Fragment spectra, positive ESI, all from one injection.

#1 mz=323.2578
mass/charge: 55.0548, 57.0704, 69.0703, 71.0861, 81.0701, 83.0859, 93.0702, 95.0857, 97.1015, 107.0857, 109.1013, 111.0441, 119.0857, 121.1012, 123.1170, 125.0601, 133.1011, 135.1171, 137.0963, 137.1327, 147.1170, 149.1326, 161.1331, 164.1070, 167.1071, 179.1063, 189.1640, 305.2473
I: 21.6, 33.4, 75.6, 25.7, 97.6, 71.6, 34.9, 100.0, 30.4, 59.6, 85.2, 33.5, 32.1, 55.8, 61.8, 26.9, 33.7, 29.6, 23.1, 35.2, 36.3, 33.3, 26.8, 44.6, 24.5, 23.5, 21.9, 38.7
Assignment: Fragment formulas: 95.0857 C7H11+, 81.0701 C6H9+. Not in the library, but it fragments like FA 20:4 offset by +18.0106 = +H2O. Ion formula C20H35O3+. Likely change: water added: a hydrated form, or a less dehydrated ion of the same compound. The scaffold is a hypothesis. It comes off at 3.9 min.

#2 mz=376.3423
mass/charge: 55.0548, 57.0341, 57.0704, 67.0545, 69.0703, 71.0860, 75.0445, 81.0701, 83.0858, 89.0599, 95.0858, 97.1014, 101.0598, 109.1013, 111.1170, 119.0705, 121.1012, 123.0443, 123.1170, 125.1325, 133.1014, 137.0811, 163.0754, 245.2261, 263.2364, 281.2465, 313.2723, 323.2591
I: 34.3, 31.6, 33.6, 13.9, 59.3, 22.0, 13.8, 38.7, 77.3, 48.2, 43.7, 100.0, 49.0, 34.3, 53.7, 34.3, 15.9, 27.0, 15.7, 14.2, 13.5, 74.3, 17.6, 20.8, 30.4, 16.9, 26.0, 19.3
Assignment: Likely formula C21H42O4 ([M+NH4]+, ion C21H46NO4+). (p = 0.91). It comes off at 5.1 min.

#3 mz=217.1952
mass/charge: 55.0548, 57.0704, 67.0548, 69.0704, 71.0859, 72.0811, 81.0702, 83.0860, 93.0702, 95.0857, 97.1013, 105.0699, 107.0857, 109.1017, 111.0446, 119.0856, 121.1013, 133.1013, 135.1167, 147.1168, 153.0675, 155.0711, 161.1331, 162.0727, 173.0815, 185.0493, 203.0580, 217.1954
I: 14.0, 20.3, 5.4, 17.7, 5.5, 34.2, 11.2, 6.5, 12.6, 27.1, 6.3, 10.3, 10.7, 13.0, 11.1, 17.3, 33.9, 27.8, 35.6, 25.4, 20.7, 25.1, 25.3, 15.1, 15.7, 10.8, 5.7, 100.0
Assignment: Ion formula C16H25+; adduct and structure open. (p = 0.92). It comes off at 4.0 min.

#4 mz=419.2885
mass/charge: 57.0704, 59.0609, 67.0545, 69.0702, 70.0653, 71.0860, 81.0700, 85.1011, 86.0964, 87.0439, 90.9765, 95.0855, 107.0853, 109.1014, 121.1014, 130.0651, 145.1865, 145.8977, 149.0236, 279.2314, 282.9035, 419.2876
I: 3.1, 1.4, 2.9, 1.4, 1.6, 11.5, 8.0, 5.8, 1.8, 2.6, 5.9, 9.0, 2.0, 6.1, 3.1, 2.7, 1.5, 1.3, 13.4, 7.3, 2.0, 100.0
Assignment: Ion formula C22H40N2NaO4+; adduct and structure open. Another ion of the same compound would help confirm this. (p = 0.91). It comes off at 4.1 min.

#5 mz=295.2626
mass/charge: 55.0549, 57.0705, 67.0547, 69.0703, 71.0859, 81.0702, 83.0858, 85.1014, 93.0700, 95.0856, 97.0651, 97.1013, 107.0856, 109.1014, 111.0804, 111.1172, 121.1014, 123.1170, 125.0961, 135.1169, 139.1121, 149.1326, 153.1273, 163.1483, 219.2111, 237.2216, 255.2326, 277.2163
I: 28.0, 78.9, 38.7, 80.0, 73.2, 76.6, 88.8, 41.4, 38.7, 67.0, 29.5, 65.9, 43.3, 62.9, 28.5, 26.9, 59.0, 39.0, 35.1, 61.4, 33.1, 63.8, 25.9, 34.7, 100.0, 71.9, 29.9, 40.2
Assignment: Ion formula C19H35O2+; adduct and structure open. Class: Fatty Acyls. (p = 1.00). It comes off at 5.1 min.

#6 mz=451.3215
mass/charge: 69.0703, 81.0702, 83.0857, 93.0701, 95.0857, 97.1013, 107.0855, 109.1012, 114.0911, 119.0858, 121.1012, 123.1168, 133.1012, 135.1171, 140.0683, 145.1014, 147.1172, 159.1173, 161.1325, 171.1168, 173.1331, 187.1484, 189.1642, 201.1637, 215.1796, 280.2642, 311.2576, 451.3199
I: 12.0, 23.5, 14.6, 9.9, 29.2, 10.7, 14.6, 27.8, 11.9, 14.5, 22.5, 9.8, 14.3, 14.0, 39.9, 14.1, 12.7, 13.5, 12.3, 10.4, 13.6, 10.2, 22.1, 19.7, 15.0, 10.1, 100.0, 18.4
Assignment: Peaks explained: 311.2576 C19H35O3+, 189.1642 C14H21+, 121.1012 C9H13+, 109.1012 C8H13+, 95.0857 C7H11+, 81.0702 C6H9+. Ion formula C30H43O3+; adduct and structure open. (p = 1.00). It comes off at 4.9 min.

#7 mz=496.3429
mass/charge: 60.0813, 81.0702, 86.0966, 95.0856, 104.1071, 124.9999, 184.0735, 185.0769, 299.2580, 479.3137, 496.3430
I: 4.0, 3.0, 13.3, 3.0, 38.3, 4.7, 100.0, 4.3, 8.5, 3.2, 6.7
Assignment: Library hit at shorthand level: LPC 16:0 | C24H50NO7P | [M+H]+. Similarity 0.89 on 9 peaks. It comes off at 5.1 min.

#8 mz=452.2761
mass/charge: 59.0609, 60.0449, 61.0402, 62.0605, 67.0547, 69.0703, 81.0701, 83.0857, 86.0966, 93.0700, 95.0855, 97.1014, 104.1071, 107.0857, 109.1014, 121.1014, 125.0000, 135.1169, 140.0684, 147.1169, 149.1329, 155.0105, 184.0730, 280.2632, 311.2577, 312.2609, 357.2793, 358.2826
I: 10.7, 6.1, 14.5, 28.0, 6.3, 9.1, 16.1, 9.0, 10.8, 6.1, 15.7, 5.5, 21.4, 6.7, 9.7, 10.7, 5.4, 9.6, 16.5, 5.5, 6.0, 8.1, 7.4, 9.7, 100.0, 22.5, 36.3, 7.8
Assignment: Fragments: 311.2577 C19H35O3+, 104.1071 C5H14NO+, 62.0605 C2H8NO+. Ion formula C21H43NO7P+; adduct and structure open. (p = 1.00). It comes off at 5.0 min.

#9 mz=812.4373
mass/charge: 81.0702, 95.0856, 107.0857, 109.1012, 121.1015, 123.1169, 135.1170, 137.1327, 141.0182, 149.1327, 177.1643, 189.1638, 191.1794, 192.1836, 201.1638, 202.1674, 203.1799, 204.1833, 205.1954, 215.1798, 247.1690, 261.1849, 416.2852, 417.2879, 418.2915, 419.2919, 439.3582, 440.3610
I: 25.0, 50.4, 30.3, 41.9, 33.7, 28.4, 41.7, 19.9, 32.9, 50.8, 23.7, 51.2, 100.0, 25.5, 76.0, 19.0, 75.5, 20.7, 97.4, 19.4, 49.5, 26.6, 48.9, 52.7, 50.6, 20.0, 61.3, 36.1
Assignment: Fragment formulas: 205.1954 C15H25+, 203.1799 C15H23+, 201.1638 C15H21+, 191.1794 C14H23+. Ion formula C41H66NO15+; adduct and structure open. (p = 0.95). It comes off at 5.0 min.

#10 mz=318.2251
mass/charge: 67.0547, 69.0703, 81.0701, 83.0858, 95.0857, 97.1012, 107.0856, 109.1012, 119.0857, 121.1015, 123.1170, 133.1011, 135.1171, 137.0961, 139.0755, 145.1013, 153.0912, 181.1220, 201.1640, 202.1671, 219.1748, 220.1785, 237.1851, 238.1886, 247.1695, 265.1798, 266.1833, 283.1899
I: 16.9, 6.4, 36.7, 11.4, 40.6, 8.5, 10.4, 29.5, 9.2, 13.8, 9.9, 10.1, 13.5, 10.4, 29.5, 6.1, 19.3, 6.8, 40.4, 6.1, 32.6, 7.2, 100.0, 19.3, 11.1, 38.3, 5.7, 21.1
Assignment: Likely formula C16H28O5 ([M+NH4]+, ion C16H32NO5+). (p = 0.99). It comes off at 4.0 min.

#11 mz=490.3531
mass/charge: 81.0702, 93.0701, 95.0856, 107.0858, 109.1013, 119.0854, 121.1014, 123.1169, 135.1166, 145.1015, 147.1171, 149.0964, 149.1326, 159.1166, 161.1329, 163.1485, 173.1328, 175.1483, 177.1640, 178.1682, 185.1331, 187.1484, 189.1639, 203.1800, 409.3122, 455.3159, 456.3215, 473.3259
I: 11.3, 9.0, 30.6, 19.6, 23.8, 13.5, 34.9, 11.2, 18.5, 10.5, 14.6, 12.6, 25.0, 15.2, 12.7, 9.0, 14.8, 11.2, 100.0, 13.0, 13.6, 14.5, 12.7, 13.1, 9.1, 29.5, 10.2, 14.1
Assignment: Ion formula C27H49NNaO5+; adduct and structure open. Another ion of the same compound would help confirm this. (p = 0.91). It comes off at 4.6 min.

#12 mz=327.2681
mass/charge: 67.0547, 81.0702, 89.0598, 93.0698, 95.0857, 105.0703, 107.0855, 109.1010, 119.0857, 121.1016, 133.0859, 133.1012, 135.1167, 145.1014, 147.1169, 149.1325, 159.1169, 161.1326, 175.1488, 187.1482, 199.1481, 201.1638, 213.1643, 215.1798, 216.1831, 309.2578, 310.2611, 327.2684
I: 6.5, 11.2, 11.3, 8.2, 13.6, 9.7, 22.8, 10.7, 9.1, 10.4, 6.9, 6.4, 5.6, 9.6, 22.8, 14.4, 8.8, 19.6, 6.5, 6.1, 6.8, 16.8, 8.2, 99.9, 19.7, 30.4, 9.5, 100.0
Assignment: Main product ions: 309.2578 C23H33+, 215.1798 C16H23+. Ion formula C23H35O+; adduct and structure open. (p = 1.00). It comes off at 4.5 min.

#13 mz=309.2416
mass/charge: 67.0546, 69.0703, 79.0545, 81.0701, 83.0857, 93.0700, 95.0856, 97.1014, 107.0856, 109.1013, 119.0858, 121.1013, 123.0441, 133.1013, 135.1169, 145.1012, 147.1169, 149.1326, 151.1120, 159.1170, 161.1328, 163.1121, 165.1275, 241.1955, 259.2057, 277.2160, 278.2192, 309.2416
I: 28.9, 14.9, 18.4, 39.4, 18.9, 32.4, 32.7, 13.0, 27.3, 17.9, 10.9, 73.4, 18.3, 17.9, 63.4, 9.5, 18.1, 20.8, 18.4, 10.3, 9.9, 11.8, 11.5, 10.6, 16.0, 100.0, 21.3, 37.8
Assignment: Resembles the [M+H-H2O]+ spectrum of FA 18:1;O methyl ester (m/z 295.2632); the precursor differs by +O -H2. Ion formula C19H33O3+. The formula is firmer than the structure. It comes off at 5.0 min.

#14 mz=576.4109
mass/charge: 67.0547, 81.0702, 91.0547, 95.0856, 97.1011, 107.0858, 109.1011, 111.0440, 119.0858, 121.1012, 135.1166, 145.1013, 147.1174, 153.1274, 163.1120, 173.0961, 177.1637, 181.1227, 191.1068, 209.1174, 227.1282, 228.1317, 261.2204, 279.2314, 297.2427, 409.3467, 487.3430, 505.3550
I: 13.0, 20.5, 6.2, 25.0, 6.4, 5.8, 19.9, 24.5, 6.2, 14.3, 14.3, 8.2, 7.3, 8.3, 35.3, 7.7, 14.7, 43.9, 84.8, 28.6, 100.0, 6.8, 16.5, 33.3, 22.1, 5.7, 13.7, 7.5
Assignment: Fragments: 227.1282 C12H19O4+, 191.1068 C12H15O2+, 181.1227 C11H17O2+, 163.1120 C11H15O+. Likely formula C30H54O9 ([M+NH4]+, ion C30H58NO9+). (p = 0.97). It comes off at 4.9 min.

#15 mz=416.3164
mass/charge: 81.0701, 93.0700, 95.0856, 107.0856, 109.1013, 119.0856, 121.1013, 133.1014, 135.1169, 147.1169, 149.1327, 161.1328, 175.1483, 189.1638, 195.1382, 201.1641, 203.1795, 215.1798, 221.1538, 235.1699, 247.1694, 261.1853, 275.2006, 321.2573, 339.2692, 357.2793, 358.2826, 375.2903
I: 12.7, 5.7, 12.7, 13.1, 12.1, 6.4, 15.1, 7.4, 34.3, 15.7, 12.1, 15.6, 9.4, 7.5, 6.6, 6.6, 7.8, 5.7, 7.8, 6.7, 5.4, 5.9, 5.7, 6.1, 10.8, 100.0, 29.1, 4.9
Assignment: Ion formula C26H42NO3+; adduct and structure open. (p = 0.96). It comes off at 4.6 min.

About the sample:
Species: Mus musculus
MS platform: Q Exactive
Preparation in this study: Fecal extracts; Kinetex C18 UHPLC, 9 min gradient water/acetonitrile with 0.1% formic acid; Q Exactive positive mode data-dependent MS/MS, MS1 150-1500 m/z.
Material: feces
Method: C18 UHPLC, Q Exactive, positive mode
Strain: C57BL/6N
Project: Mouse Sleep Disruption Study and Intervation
Keywords: Sleep Disruption
